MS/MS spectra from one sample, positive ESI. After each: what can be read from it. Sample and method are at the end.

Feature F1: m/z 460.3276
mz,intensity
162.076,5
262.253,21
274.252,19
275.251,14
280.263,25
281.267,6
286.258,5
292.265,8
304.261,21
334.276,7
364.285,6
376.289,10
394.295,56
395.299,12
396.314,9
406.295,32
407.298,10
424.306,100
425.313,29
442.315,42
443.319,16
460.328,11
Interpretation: Composition C24H46NO7+; not identified further. (p = 0.96). RT 6.1 min.
Assigned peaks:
  162.076 C6H12NO4+
  262.253 C18H32N+
  280.263 C18H34NO+
  364.285 C22H38NO3+ loss of C2H8O4
  394.295 C23H40NO4+ loss of CH6O3
  406.295 C24H40NO4+ loss of 3 H2O
  424.306 C24H42NO5+ loss of 2 H2O
  442.315 C24H44NO6+ loss of H2O
  460.328 C24H46NO7+ precursor

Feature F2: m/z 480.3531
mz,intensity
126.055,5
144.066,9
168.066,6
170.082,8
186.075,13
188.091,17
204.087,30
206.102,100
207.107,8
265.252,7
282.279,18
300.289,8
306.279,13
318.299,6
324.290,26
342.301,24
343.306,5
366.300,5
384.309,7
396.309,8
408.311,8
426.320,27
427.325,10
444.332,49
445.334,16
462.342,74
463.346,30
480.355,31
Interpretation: Ion C24H50NO8+, likely [M+H]+ of C24H49NO8; structure open. (p = 0.96). RT 6.3 min.
Assigned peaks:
  126.055 C6H8NO2+
  144.066 C6H10NO3+
  168.066 C8H10NO3+
  186.075 C8H12NO4+
  188.091 C8H14NO4+
  204.087 C8H14NO5+
  206.102 C8H16NO5+
  282.279 C18H36NO+
  300.289 C18H38NO2+
  366.300 C22H40NO3+
  396.309 C23H42NO4+ loss of CH8O4
  408.311 C24H42NO4+ loss of H8O4
  426.320 C24H44NO5+ loss of 3 H2O
  444.332 C24H46NO6+ loss of 2 H2O
  462.342 C24H48NO7+ loss of H2O
  480.355 C24H50NO8+ precursor

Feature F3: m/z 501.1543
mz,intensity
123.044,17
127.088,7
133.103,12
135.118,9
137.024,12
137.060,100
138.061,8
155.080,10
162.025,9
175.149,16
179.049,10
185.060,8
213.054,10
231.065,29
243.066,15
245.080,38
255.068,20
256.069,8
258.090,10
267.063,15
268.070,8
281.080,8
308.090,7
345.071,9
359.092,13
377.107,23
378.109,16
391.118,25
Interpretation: Ion C29H25O8+, likely [M+H]+ of C29H24O8; structure open. (p = 0.90). RT 4.7 min.
Assigned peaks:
  123.044 C7H7O2+
  135.118 C10H15+
  137.024 C7H5O3+
  137.060 C8H9O2+
  179.049 C13H7O+
  185.060 C12H9O2+
  213.054 C13H9O3+
  231.065 C13H11O4+
  243.066 C14H11O4+
  245.080 C14H13O4+
  281.080 C17H13O4+
  359.092 C22H15O5+
  378.109 C22H18O6+•

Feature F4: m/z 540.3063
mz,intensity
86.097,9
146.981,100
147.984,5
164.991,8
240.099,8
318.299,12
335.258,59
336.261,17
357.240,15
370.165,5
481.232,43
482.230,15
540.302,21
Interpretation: Ion C26H48NNaO7P+, likely [M+Na]+ of C26H48NO7P; structure open. Class: Glycerophospholipids. (p = 0.97). RT 6.4 min.
Assigned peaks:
  86.097 C5H12N+
  146.981 C2H5NaO4P+
  335.258 C21H35O3+
  481.232 C23H39NaO7P+ loss of C3H9N
  540.302 C26H48NNaO7P+ precursor

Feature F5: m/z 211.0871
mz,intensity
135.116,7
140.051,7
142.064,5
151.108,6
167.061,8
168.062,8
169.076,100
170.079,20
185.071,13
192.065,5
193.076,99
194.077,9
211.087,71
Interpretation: Level 2: 1-acetyl beta carboline | C13H10N2O | [M+H]+ | CC(=O)c1nccc2c1[nH]c1ccccc12. Compound class: Harmala alkaloids. RT 5.3 min.
Assigned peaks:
  167.061 C11H7N2+ loss of C2H4O
  169.076 C11H9N2+ loss of C2H2O
  185.071 C11H9N2O+ loss of C2H2
  193.076 C13H9N2+ loss of H2O
  211.087 C13H11N2O+ precursor

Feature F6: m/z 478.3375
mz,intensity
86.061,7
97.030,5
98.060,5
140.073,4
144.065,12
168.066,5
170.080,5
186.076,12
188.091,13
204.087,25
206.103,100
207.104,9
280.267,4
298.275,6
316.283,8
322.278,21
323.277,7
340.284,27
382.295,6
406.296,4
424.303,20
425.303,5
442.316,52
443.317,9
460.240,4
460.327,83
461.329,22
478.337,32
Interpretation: Ion C24H48NO8+, likely [M+H]+ of C24H47NO8; structure open. (p = 0.94). RT 6.0 min.
Assigned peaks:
  98.060 C5H8NO+
  144.065 C6H10NO3+
  168.066 C8H10NO3+
  170.080 C8H12NO3+
  186.076 C8H12NO4+
  188.091 C8H14NO4+
  206.103 C8H16NO5+
  316.283 C18H38NO3+
  340.284 C20H38NO3+
  382.295 C22H40NO4+ loss of C2H8O4
  406.296 C24H40NO4+ loss of H8O4
  442.316 C24H44NO6+ loss of 2 H2O
  460.327 C24H46NO7+ loss of H2O
  478.337 C24H48NO8+ precursor

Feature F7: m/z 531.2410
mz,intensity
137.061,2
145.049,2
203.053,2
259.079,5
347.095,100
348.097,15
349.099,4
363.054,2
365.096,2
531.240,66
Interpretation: Ion C23H40NaO12+, likely [M+Na]+ of C23H40O12; structure open. (p = 0.96). RT 5.1 min.
Chance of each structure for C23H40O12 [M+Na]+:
  C=CCCCCCCCCC(=O)OC1OC(COC2OC(CO)C(O)C(O)C2O)C(O)C(O)C1O (in silico), p=0.12
  not listed, p=0.88
Assigned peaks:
  259.079 C9H16NaO7+
  347.095 C12H20NaO10+
  531.240 C23H40NaO12+ precursor

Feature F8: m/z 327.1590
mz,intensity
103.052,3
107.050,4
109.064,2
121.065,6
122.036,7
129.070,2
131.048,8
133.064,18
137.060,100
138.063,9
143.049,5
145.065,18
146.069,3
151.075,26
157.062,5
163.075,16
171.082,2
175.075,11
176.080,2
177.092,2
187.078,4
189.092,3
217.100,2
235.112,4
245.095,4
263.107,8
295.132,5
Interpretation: Composition C20H23O4+; not identified further. (p = 1.00). RT 5.5 min.
Chance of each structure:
  Secoisolariciresinol, COc1cc(CC(CO)C(CO)Cc2ccc(O)c(OC)c2)ccc1O as [M+H-2H2O]+, p=0.30
  COc1ccc2c(c1)CC(C1COc3ccc(OC)cc3C1)CO2 as [M+H]+, p=0.03
  not listed, p=0.67
Assigned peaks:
  121.065 C8H9O+
  131.048 C9H7O+
  137.060 C8H9O2+
  143.049 C10H7O+
  145.065 C10H9O+
  151.075 C9H11O2+
  163.075 C10H11O2+
  175.075 C11H11O2+
  235.112 C17H15O+ loss of C3H8O3
  263.107 C18H15O2+ loss of C2H8O2
  295.132 C19H19O3+ loss of CH4O

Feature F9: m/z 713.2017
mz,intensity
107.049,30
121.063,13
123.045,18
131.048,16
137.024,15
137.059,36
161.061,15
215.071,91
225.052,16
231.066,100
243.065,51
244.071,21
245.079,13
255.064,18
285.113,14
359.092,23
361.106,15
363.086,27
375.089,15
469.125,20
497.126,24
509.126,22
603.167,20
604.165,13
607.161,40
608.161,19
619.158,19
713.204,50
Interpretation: Ion C42H33O11+, likely [M+H]+ of C42H32O11; structure open. Class: 2-arylbenzofuran flavonoids. (p = 0.92). RT 4.8 min.
Chance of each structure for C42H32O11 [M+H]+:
  Oc1ccc(C=Cc2c3c(cc4c2C(c2cc(O)cc(O)c2)C(c2ccc(O)c(O)c2)O4)OC(c2ccc(O)c(O)c2)C3c2cc(O)cc(O)c2)cc1, p=0.13
  not listed, p=0.87
Assigned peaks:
  107.049 C7H7O+
  123.045 C7H7O2+
  131.048 C9H7O+
  137.059 C8H9O2+
  231.066 C13H11O4+
  243.065 C14H11O4+
  255.064 C15H11O4+
  285.113 C17H17O4+
  359.092 C22H15O5+
  361.106 C22H17O5+
  363.086 C21H15O6+
  607.161 C35H27O10+
  619.158 C36H27O10+ loss of C6H6O
  713.204 C42H33O11+ precursor

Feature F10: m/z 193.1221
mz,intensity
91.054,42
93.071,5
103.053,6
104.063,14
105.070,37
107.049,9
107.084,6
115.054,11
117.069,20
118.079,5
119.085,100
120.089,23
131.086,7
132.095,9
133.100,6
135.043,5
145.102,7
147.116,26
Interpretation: Ion C12H17O2+, likely [M+H]+ of C12H16O2; structure open. (p = 0.93). RT 6.0 min.
Assigned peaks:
  91.054 C7H7+
  103.053 C8H7+ loss of C4H10O2
  105.070 C8H9+ loss of C4H8O2
  107.049 C7H7O+ loss of C5H10O
  115.054 C9H7+ loss of C3H10O2
  117.069 C9H9+ loss of C3H8O2
  119.085 C9H11+ loss of C3H6O2
  145.102 C11H13+ loss of CH4O2
  147.116 C11H15+ loss of CH2O2

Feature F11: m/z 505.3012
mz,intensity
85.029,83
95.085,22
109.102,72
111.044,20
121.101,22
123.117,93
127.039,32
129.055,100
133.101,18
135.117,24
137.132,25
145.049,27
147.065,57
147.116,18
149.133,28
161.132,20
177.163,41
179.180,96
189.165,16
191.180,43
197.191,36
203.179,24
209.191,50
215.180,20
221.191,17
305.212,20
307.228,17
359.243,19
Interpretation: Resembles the [M+H-H2O]+ spectrum of 7-Hydroxy-3,7-dimethyl-3-octen-1-yl 6-O-(6-deoxy-alpha-L-mannopyranosyl)-beta-D-glucopyranoside (CC(=CCCC(C)(C)O)CCOC1OC(COC2OC(C)C(O)C(O)C2O)C(O)C(O)C1O, m/z 463.2538); the precursor differs by +C3H6. 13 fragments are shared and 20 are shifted. That gives C25H45O10+. The formula is firmer than the structure. RT 5.5 min.
Assigned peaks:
  85.029 C4H5O2+
  95.085 C7H11+
  109.102 C8H13+
  111.044 C6H7O2+
  121.101 C9H13+
  123.117 C9H15+
  127.039 C6H7O3+
  129.055 C6H9O3+
  133.101 C10H13+
  135.117 C10H15+
  137.132 C10H17+
  145.049 C6H9O4+
  147.065 C6H11O4+
  147.116 C11H15+
  149.133 C11H17+
  161.132 C12H17+
  177.163 C13H21+
  179.180 C13H23+
  197.191 C13H25O+
  203.179 C15H23+
  215.180 C16H23+
  221.191 C15H25O+

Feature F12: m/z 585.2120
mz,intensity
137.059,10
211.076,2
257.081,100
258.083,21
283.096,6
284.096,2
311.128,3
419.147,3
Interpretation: No confident match or formula. RT 5.4 min.

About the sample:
Source given for the study: food metagenome
MS platform: maXis
Sample: method: dilution 1x; material: Frederick (purple) passion fruit
Title: GFOP - subsets - Qemistree
Accession: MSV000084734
